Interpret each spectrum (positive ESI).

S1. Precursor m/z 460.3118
87.044,10 = C4H7O2+; 89.060,100 = C4H9O2+; 103.075,7 = C5H11O2+; 131.071,3; 133.086,69 = C6H13O3+; 147.102,8 = C7H15O3+; 177.112,17 = C8H17O4+; 191.128,6 = C9H19O4+; 361.126,4; 379.136,4; 407.125,5; 407.172,4; 425.137,5; 443.285,7 = C20H43O10+ (loss of NH3)
Call: Ion C20H46NO10+, likely [M+NH4]+ of C20H42O10; structure open. Likely class: Organooxygen compounds. Confidence 0.97. RT 286 s.

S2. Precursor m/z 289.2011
83.086,12 = C6H11+; 93.070,18 = C7H9+; 107.086,46 = C8H11+; 123.117,50 = C9H15+; 125.096,21 = C8H13O+; 133.101,13 = C10H13+; 139.075,28 = C8H11O2+; 151.112,21 = C10H15O+; 153.091,100 = C9H13O2+; 169.122,85 = C10H17O2+; 179.107,35; 197.117,15; 209.154,16 = C13H21O2+ (loss of C2H8O3); 215.128,17 = C11H19O4+ (loss of C4H10O)
Call: Ion C15H29O5+, likely [M+H]+ of C15H28O5; structure open. Confidence 0.92. RT 286 s.

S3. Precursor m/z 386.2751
89.060,100 = C4H9O2+; 103.075,26 = C5H11O2+; 133.086,46 = C6H13O3+; 147.102,24 = C7H15O3+; 259.133,15; 287.128,20; 305.138,26; 315.122,12; 323.149,16; 333.133,30; 351.107,12; 351.144,54; 369.154,25; 369.248,21 = C17H37O8+ (loss of NH3)
Call: Ion C17H40NO8+, likely [M+NH4]+ of C17H36O8; structure open. Likely class: Organooxygen compounds. Confidence 0.98. RT 286 s.

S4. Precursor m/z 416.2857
81.070,36 = C6H9+; 87.044,27 = C4H7O2+; 89.060,92 = C4H9O2+; 99.081,54 = C6H11O+; 133.086,100 = C6H13O3+; 143.107,60 = C8H15O2+; 187.133,25 = C10H19O3+; 317.139,20; 335.150,22; 345.133,15; 363.144,32; 381.117,14; 381.155,30; 399.259,47 = C18H39O9+ (loss of NH3)
Call: Ion C18H42NO9+, likely [M+NH4]+ of C18H38O9; structure open. Likely class: Organooxygen compounds. Confidence 0.97. RT 287 s.

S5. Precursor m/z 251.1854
83.049,55 = C5H7O+; 107.086,15 = C8H11+; 117.091,100 = C6H13O2+; 123.080,15 = C8H11O+; 135.080,14 = C9H11O+; 145.101,12; 149.096,25 = C10H13O+; 175.133,14 = C9H19O3+ (loss of C3H8O2); 177.091,32; 191.106,11; 215.143,15; 233.116,14; 233.153,29; 251.187,31 = C12H27O5+ precursor
Call: Ion C12H27O5+, likely [M+H]+ of C12H26O5; structure open. Confidence 0.97. RT 288 s.

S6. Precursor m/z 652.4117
86.097,3; 87.044,17 = C4H7O2+; 89.060,100 = C4H9O2+; 103.039,2; 107.070,2; 131.070,5 = C6H11O3+; 133.086,71 = C6H13O3+; 175.097,3 = C8H15O4+; 177.113,17 = C8H17O4+; 221.139,4 = C10H21O5+; 265.165,2; 283.175,2; 309.192,2; 635.383,5
Call: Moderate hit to HO-PEG14-OH, C(COCCOCCOCCOCCOCCOCCOCCOCCOCCOCCOCCOCCO)OCCO; C28H58O15 as [M+NH4]+. The formula is firmer than the structure. RT 289 s.

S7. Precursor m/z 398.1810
229.123,19 = C15H17O2+; 271.133,24 = C17H19O3+; 289.144,21 = C17H21O4+; 299.128,34 = C18H19O4+ (loss of CH9NO4); 299.164,18; 317.139,58 = C18H21O5+ (loss of CH7NO3); 317.175,19; 335.149,40 = C18H23O6+ (loss of CH5NO2); 345.134,60 = C19H21O6+ (loss of 2 H2O + NH3); 345.171,28; 363.144,100 = C19H23O7+ (loss of H2O + NH3); 363.182,31; 381.155,69 = C19H25O8+ (loss of NH3); 398.177,20 = C19H28NO8+ precursor
Call: Ion C19H28NO8+, likely [M+NH4]+ of C19H24O8; structure open. Confidence 0.99. RT 290 s.

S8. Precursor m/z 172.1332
79.054,5 = C6H7+ (loss of C3H11NO2); 81.070,23 = C6H9+ (loss of C3H9NO2); 88.076,4; 95.086,100 = C7H11+ (loss of C2H7NO2); 97.101,4; 98.096,10 = C6H12N+ (loss of C3H6O2); 105.070,3; 109.101,7 = C8H13+ (loss of CH5NO2); 120.081,4; 122.097,3; 123.080,41 = C8H11O+ (loss of CH7NO); 140.107,14 = C8H14NO+ (loss of CH4O); 155.107,3; 172.133,28 = C9H18NO2+ precursor
Call: Ion formula C9H18NO2+; adduct and structure open. Confidence 0.97. RT 290 s.

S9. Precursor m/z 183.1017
81.070,39 = C6H9+; 93.070,36 = C7H9+ (loss of C3H6O3); 95.049,40 = C6H7O+ (loss of C4H8O2); 95.086,60 = C7H11+ (loss of C3H4O3); 97.065,35 = C6H9O+ (loss of C4H6O2); 99.044,62 = C5H7O2+ (loss of C5H8O); 109.101,30 = C8H13+ (loss of C2H2O3); 119.086,33 = C9H11+ (loss of CH2O2 + H2O); 123.081,100 = C8H11O+ (loss of C2H4O2); 125.060,66 = C7H9O2+ (loss of C3H6O); 137.096,77 = C9H13O+ (loss of CH2O2); 155.107,32 = C9H15O2+ (loss of CO); 165.091,98 = C10H13O2+ (loss of H2O); 183.102,53 = C10H15O3+ precursor
Call: Ion formula C10H15O3+; adduct and structure open. Confidence 1.00. RT 291 s.

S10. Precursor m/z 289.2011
93.070,65 = C7H9+; 107.086,42 = C8H11+; 113.060,32 = C6H9O2+; 123.117,52 = C9H15+; 133.101,42 = C10H13+; 139.075,100 = C8H11O2+; 141.055,89 = C7H9O3+; 151.112,36 = C10H15O+; 153.091,82 = C9H13O2+; 169.122,95 = C10H17O2+; 179.107,81; 197.117,64; 215.128,32 = C11H19O4+ (loss of C4H10O); 235.169,26 = C15H23O2+ (loss of 3 H2O)
Call: Ion formula C15H29O5+; adduct and structure open. Confidence 0.94. RT 292 s.

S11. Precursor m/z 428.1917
283.133,21 = C18H19O3+; 301.144,29 = C18H21O4+; 311.128,21 = C19H19O4+; 329.139,51 = C19H21O5+ (loss of CH9NO4); 333.134,21 = C18H21O6+ (loss of C2H9NO3); 347.112,24 = C18H19O7+ (loss of C2H11NO2); 347.149,63 = C19H23O6+ (loss of CH7NO3); 357.134,33 = C20H21O6+ (loss of H9NO3); 365.122,22 = C18H21O8+ (loss of C2H9NO); 365.160,37 = C19H25O7+ (loss of CH5NO2); 375.144,75 = C20H23O7+ (loss of 2 H2O + NH3); 393.116,32; 393.155,100 = C20H25O8+ (loss of H2O + NH3); 411.171,38
Call: Ion C20H30NO9+, likely [M+NH4]+ of C20H26O9; structure open. Confidence 0.98. RT 292 s.

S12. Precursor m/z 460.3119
81.070,17 = C6H9+; 87.044,17 = C4H7O2+; 89.060,100 = C4H9O2+; 99.081,42 = C6H11O+; 133.086,73 = C6H13O3+; 143.107,28 = C8H15O2+; 177.112,19 = C8H17O4+; 187.133,9 = C10H19O3+; 239.149,11 = C10H23O6+; 283.175,12 = C12H27O7+; 379.136,7; 407.133,6; 425.136,7; 443.285,54 = C20H43O10+ (loss of NH3)
Call: Ion C20H46NO10+, likely [M+NH4]+ of C20H42O10; structure open. Confidence 0.98. RT 292 s.

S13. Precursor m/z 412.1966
285.148,23 = C18H21O3+; 313.143,40 = C19H21O4+ (loss of CH9NO4); 331.117,39 = C18H19O6+ (loss of C2H11NO2); 331.154,59 = C19H23O5+ (loss of CH7NO3); 341.138,28 = C20H21O5+ (loss of H9NO3); 349.128,36 = C18H21O7+ (loss of C2H9NO); 349.165,29 = C19H25O6+ (loss of CH5NO2); 359.112,24; 359.149,70 = C20H23O6+ (loss of 2 H2O + NH3); 377.122,65; 377.160,100 = C20H25O7+ (loss of H2O + NH3); 395.133,38; 395.171,59 = C20H27O8+ (loss of NH3); 412.200,22 = C20H30NO8+ precursor
Call: Ion C20H30NO8+, likely [M+NH4]+ of C20H26O8; structure open. Confidence 0.99. RT 293 s.

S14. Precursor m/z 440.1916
313.144,35 = C19H21O4+; 331.155,22 = C19H23O5+; 341.139,48 = C20H21O5+ (loss of CH9NO4); 345.134,21 = C19H21O6+ (loss of C2H9NO3); 359.111,21; 359.149,64 = C20H23O6+ (loss of CH7NO3); 369.133,26 = C21H21O6+ (loss of H9NO3); 377.162,39; 387.144,74 = C21H23O7+ (loss of 2 H2O + NH3); 387.183,27; 405.115,24; 405.155,100 = C21H25O8+ (loss of H2O + NH3); 423.169,64; 440.186,23
Call: Ion C21H30NO9+, likely [M+NH4]+ of C21H26O9; structure open. Confidence 0.96. RT 294 s.

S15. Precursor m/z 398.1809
99.044,31 = C5H7O2+; 271.133,25 = C17H19O3+; 289.144,23 = C17H21O4+; 299.128,34 = C18H19O4+ (loss of CH9NO4); 299.164,19; 317.139,61 = C18H21O5+ (loss of CH7NO3); 327.123,18 = C19H19O5+ (loss of H9NO3); 327.160,18; 335.149,41 = C18H23O6+ (loss of CH5NO2); 345.134,56 = C19H21O6+ (loss of 2 H2O + NH3); 345.171,30; 363.144,100 = C19H23O7+ (loss of H2O + NH3); 363.182,27; 381.154,80 = C19H25O8+ (loss of NH3)
Call: Ion C19H28NO8+, likely [M+NH4]+ of C19H24O8; structure open. Confidence 0.99. RT 296 s.

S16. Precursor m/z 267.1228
95.049,15 = C6H7O+; 99.044,8 = C5H7O2+; 107.086,12 = C8H11+; 109.065,9 = C7H9O+; 113.060,10 = C6H9O2+; 119.049,100 = C8H7O+; 131.070,8 = C6H11O3+; 149.096,8 = C10H13O+; 164.071,8; 189.128,8 = C13H17O+ (loss of CH2O4); 231.138,16; 249.112,9 = C14H17O4+ (loss of H2O); 249.149,14; 267.123,8 = C14H19O5+ precursor
Call: Ion formula C14H19O5+; adduct and structure open. Confidence 0.99. RT 296 s.

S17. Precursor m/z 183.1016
81.070,28 = C6H9+; 93.070,39 = C7H9+ (loss of C3H6O3); 95.086,63 = C7H11+ (loss of C3H4O3); 97.065,36 = C6H9O+ (loss of C4H6O2); 99.044,87 = C5H7O2+ (loss of C5H8O); 109.101,38 = C8H13+ (loss of C2H2O3); 119.086,48 = C9H11+ (loss of CH2O2 + H2O); 123.081,89 = C8H11O+ (loss of C2H4O2); 125.060,76 = C7H9O2+ (loss of C3H6O); 137.096,100 = C9H13O+ (loss of CH2O2); 147.081,27 = C10H11O+ (loss of 2 H2O); 155.107,61 = C9H15O2+ (loss of CO); 165.091,98 = C10H13O2+ (loss of H2O); 183.101,67 = C10H15O3+ precursor
Call: Ion formula C10H15O3+; adduct and structure open. Confidence 1.00. RT 297 s.

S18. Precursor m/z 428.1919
89.060,21 = C4H9O2+; 101.060,33 = C5H9O2+; 287.128,23 = C17H19O4+; 301.144,29 = C18H21O4+; 315.123,21 = C18H19O5+; 329.139,49 = C19H21O5+ (loss of CH9NO4); 347.112,21; 347.150,67 = C19H23O6+ (loss of CH7NO3); 357.133,23 = C20H21O6+ (loss of H9NO3); 365.160,33 = C19H25O7+ (loss of CH5NO2); 375.144,69 = C20H23O7+ (loss of 2 H2O + NH3); 393.116,24; 393.155,100 = C20H25O8+ (loss of H2O + NH3); 411.169,42
Call: Ion C20H30NO9+, likely [M+NH4]+ of C20H26O9; structure open. Confidence 0.96. RT 298 s.

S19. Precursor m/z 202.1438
81.070,10 = C6H9+; 93.070,12 = C7H9+; 97.101,9 = C7H13+; 107.086,21 = C8H11+ (loss of C2H9NO3); 121.101,49 = C9H13+ (loss of CH7NO3); 125.096,7 = C8H13O+ (loss of C2H7NO2); 138.128,20 = C9H16N+ (loss of CH2O2 + H2O); 139.112,34 = C9H15O+ (loss of CH5NO2); 149.096,34 = C10H13O+ (loss of 2 H2O + NH3); 156.138,14 = C9H18NO+ (loss of CH2O2); 166.123,10 = C10H16NO+ (loss of 2 H2O); 167.107,64 = C10H15O2+ (loss of H2O + NH3); 184.133,100 = C10H18NO2+ (loss of H2O); 185.117,20 = C10H17O3+ (loss of NH3)
Call: Ion formula C10H20NO3+; adduct and structure open. Confidence 1.00. RT 298 s.

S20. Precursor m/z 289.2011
83.086,21 = C6H11+; 107.086,57 = C8H11+; 123.117,52 = C9H15+; 125.096,30 = C8H13O+; 139.075,19 = C8H11O2+; 151.112,21 = C10H15O+; 153.091,100 = C9H13O2+; 169.122,73 = C10H17O2+; 179.107,30; 195.138,24 = C12H19O2+ (loss of C3H10O3); 197.117,22; 209.154,20 = C13H21O2+ (loss of C2H8O3); 215.128,23 = C11H19O4+ (loss of C4H10O); 253.180,20 = C15H25O3+ (loss of 2 H2O)
Call: Ion C15H29O5+, likely [M+H]+ of C15H28O5; structure open. Confidence 0.92. RT 298 s.

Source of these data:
Source given for the study: environmental samples
Instrument: Q Exactive
Study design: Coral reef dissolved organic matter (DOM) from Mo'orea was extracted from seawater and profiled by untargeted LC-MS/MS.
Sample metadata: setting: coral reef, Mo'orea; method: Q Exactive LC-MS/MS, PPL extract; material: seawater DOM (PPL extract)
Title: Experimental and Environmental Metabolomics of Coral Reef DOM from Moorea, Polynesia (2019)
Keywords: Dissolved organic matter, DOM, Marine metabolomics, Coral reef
